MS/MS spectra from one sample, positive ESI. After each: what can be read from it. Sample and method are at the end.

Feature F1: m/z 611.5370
    (70.0658, 22.0%) C4H8N+
    (115.0872, 100.0%) C5H11N2O+
    (116.0904, 4.1%)
    (333.2903, 5.9%) C21H37N2O+
    (351.2998, 37.8%)
    (352.3059, 4.6%)
    (357.3103, 5.1%)
    (365.3169, 5.8%) C22H41N2O2+
    (369.3120, 23.5%) C21H41N2O3+
    (537.2252, 12.9%)
Interpretation: C36H71N2O5+; most likely C36H70N2O5 as [M+H]+. No structure assigned. (p = 0.96). It comes off at 1113 s.
Ranked candidates for C36H70N2O5 [M+H]+: CCCCCCCCCCCCCC(CC(=O)NC(CCCN)C(=O)O)OC(=O)CCCCCCCCCCCC(C)C (in silico), p=0.08; CCCCCCCCCCCCCCC(=O)OC(CCCCCCCCCCCCC)CC(=O)NC(CCCN)C(=O)O (in silico), p=0.03; CC(C)CCCCCCCCCCCC(=O)OC(CCCCCCCCCCC(C)C)CC(=O)NC(CCCN)C(=O)O (in silico), p=0.03; other, p=0.86

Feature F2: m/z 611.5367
    (70.0660, 24.2%) C4H8N+
    (115.0871, 100.0%) C5H11N2O+
    (333.2897, 10.8%)
    (351.3010, 30.8%) C21H39N2O2+
    (365.3171, 8.8%) C22H41N2O2+
    (369.3098, 17.9%)
    (611.5377, 4.4%) C36H71N2O5+ precursor
Interpretation: C36H71N2O5+; most likely C36H70N2O5 as [M+H]+. No structure assigned. Class: Carboxylic acids and derivatives. (p = 0.95). It comes off at 1007 s.
Ranked candidates for C36H70N2O5 [M+H]+: CCCCCCCCCCCCCC(CC(=O)NC(CCCN)C(=O)O)OC(=O)CCCCCCCCCCCC(C)C (in silico), p=0.08; CCCCCCCCCCCCCCC(=O)OC(CCCCCCCCCCCCC)CC(=O)NC(CCCN)C(=O)O (in silico), p=0.03; CC(C)CCCCCCCCCCCC(=O)OC(CCCCCCCCCCC(C)C)CC(=O)NC(CCCN)C(=O)O (in silico), p=0.03; other, p=0.86

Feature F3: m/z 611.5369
    (70.0659, 22.8%) C4H8N+
    (115.0871, 100.0%) C5H11N2O+
    (294.2791, 4.0%)
    (333.2903, 5.6%) C21H37N2O+
    (351.3013, 28.3%) C21H39N2O2+
    (352.3051, 5.6%)
    (369.3117, 17.8%) C21H41N2O3+
    (383.3299, 4.6%) C22H43N2O3+
    (611.5344, 4.7%) C36H71N2O5+ precursor
Interpretation: Level 3: related to the [M+H]+ ion of a known compound, CCCCCCCCCCCCCCC(=O)OC(CCCCCCC)CCCCCCC(=O)NC(CCCN)C(=O)O, with +CH2 (+14.0157 Da). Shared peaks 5, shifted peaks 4. Formula C36H70N2O5, [M+H]+. The formula is firmer than the structure. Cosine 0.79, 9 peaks. It comes off at 1065 s.

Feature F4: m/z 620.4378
    (57.0707, 21.6%) C4H9+
    (73.0291, 6.4%) C3H5O2+
    (87.0446, 18.0%) C4H7O2+
    (89.0603, 100.0%) C4H9O2+
    (90.0633, 4.7%)
    (92.1053, 10.4%)
    (121.0651, 14.9%) C8H9O+
    (131.0699, 4.5%) C6H11O3+
    (133.0862, 93.2%) C6H13O3+
    (134.0896, 4.4%)
    (147.0804, 5.2%) C10H11O+
    (165.0908, 23.0%) C10H13O2+
    (177.1116, 20.8%)
    (209.1172, 11.3%) C12H17O3+
    (233.1911, 22.1%) C16H25O+
    (277.2163, 44.1%) C18H29O2+
    (321.2429, 4.4%) C20H33O3+
Interpretation: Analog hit: Nonoxynol-9 | CCCCCCCCCc1ccc(OCCOCCOCCOCCOCCOCCOCCOCCOCCO)cc1 | [M+NH4]+ | delta -14.0157 | -CH2. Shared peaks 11, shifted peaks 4. Likely C32H58O10, observed as [M+NH4]+. Most simply one CH2 fewer (demethylated form or lower homolog), position undetermined. The scaffold is a hypothesis. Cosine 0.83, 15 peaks. It comes off at 1085 s.

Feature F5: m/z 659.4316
    (67.0552, 9.5%) C5H7+
    (92.1055, 4.5%)
    (107.0862, 10.2%) C8H11+
    (109.1017, 100.0%) C8H13+
    (110.1051, 14.8%)
    (119.0862, 10.9%) C9H11+
    (121.1015, 7.1%) C9H13+
    (133.1015, 6.7%) C10H13+
    (135.0806, 8.6%) C9H11O+
    (137.0962, 5.0%) C9H13O+
    (145.1015, 5.8%) C11H13+
    (147.0808, 15.1%) C10H11O+
    (149.0966, 8.7%) C10H13O+
    (157.1015, 9.6%) C12H13+
    (159.0809, 4.9%) C11H11O+
    (159.1169, 6.7%) C12H15+
    (161.0954, 9.0%)
    (171.1165, 6.8%) C13H15+
    (173.1329, 6.5%) C13H17+
    (185.1324, 4.8%) C14H17+
    (195.1167, 6.5%) C15H15+
    (197.1326, 6.3%) C15H17+
    (199.1484, 5.2%) C15H19+
    (209.1333, 5.4%) C16H17+
    (213.1272, 7.3%)
Interpretation: Fucoxanthin, C42H58O6, [M+H]+, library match (level 2). SMILES CC(=O)OC1CC(C)(C)C(=C=CC(C)=CC=CC(C)=CC=CC=C(C)C=CC=C(C)C(=O)CC23OC2(C)CC(O)CC3(C)C)C(C)(O)C1. It comes off at 1270 s.

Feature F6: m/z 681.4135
    (72.0309, 4.6%)
    (85.9059, 4.5%)
    (109.1020, 5.6%) C8H13+
    (124.0237, 4.9%)
    (241.8700, 4.4%)
    (421.2858, 5.4%)
    (447.3943, 5.5%)
    (449.2788, 7.4%)
    (481.5129, 5.6%)
    (527.3149, 36.2%) C33H44NaO4+
    (528.3192, 7.6%)
    (603.3817, 28.2%) C40H52NaO3+
    (604.3865, 11.4%)
    (621.3932, 10.6%) C40H54NaO4+
    (681.4128, 100.0%) C42H58NaO6+ precursor
Interpretation: [M+Na]+ of C42H58O6: Fucoxanthin, CC(=O)OC1CC(C)(C)C(=C=CC(C)=CC=CC(C)=CC=CC=C(C)C=CC=C(C)C(=O)CC23OC2(C)CC(O)CC3(C)C)C(C)(O)C1, or an isomer much like it. Class: Prenol lipids. Another ion of the same compound would help confirm this. (p = 0.93). It comes off at 1265 s.

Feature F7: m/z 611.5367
    (70.0661, 7.8%) C4H8N+
    (89.0604, 10.4%)
    (92.1050, 11.6%)
    (115.0870, 100.0%) C5H11N2O+
    (118.9011, 5.5%)
    (161.8723, 5.6%)
    (351.3007, 23.8%) C21H39N2O2+
    (351.9779, 7.5%)
Interpretation: C36H71N2O5+; most likely C36H70N2O5 as [M+H]+. No structure assigned. Class: Carboxylic acids and derivatives. (p = 0.91). It comes off at 1206 s.
Ranked candidates for C36H70N2O5 [M+H]+: CCCCCCCCCCCCCC(CC(=O)NC(CCCN)C(=O)O)OC(=O)CCCCCCCCCCCC(C)C (in silico), p=0.08; CC(C)CCCCCCCCCCCC(=O)OC(CCCCCCCCCCC(C)C)CC(=O)NC(CCCN)C(=O)O (in silico), p=0.03; other, p=0.89

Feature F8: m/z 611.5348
    (70.0659, 22.5%) C4H8N+
    (92.1044, 8.9%)
    (115.0871, 100.0%) C5H11N2O+
    (219.2550, 4.2%)
    (237.2223, 5.5%) C16H29O+
    (333.2891, 5.7%)
    (334.7115, 4.8%)
    (351.3005, 38.3%) C21H39N2O2+
    (357.3149, 5.3%)
    (369.3115, 27.2%) C21H41N2O3+
Interpretation: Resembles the [M+H]+ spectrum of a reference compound (CCCCCCCCCCCCCCC(=O)OC(CCCCCCC)CCCCCCC(=O)NC(CCCN)C(=O)O, m/z 597.5201); the precursor differs by +CH2. 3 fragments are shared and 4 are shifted. Ion C36H71N2O5+, neutral C36H70N2O5. Suggests one more CH2 (methylated form or homolog). The formula is firmer than the structure. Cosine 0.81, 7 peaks. It comes off at 1178 s.

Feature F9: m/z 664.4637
    (57.0708, 24.2%) C4H9+
    (73.0292, 5.2%) C3H5O2+
    (87.0447, 16.1%) C4H7O2+
    (89.0604, 100.0%) C4H9O2+
    (121.0651, 6.4%) C8H9O+
    (131.0708, 7.5%) C6H11O3+
    (133.0862, 74.0%) C6H13O3+
    (134.0899, 4.8%)
    (147.0806, 4.2%) C10H11O+
    (165.0913, 6.8%) C10H13O2+
    (177.1127, 22.0%) C8H17O4+
    (209.1186, 5.1%) C12H17O3+
    (233.1905, 22.8%) C16H25O+
    (277.2166, 44.2%) C18H29O2+
    (278.2205, 12.8%)
Interpretation: C34H66NO11+; most likely C34H62O11 as [M+NH4]+. No structure assigned. (p = 0.97). It comes off at 1083 s.
Ranked candidates for C34H62O11 [M+NH4]+: Oxtoxynol-10, CC(C)(C)CC(C)(C)c1ccc(OCCOCCOCCOCCOCCOCCOCCOCCOCCOCCO)cc1, p=0.48; CCCCCCCCc1ccc(OCCOCCOCCOCCOCCOCCOCCOCCOCCOCCO)cc1, p=0.10; other, p=0.42

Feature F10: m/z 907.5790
    (299.2581, 15.4%) C18H35O3+
    (313.2740, 100.0%) C19H37O3+
    (314.2767, 21.2%)
Interpretation: The ion is C42H89N2O14P2+. Class: Glycerophospholipids. (p = 0.99). It comes off at 1002 s.

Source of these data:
Source: Theonella swinhoei
Mass spectrometer: Q Exactive
Preparation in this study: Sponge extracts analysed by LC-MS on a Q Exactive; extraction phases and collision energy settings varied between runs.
Project: Theonella swinhoei (white chemotype)
MassIVE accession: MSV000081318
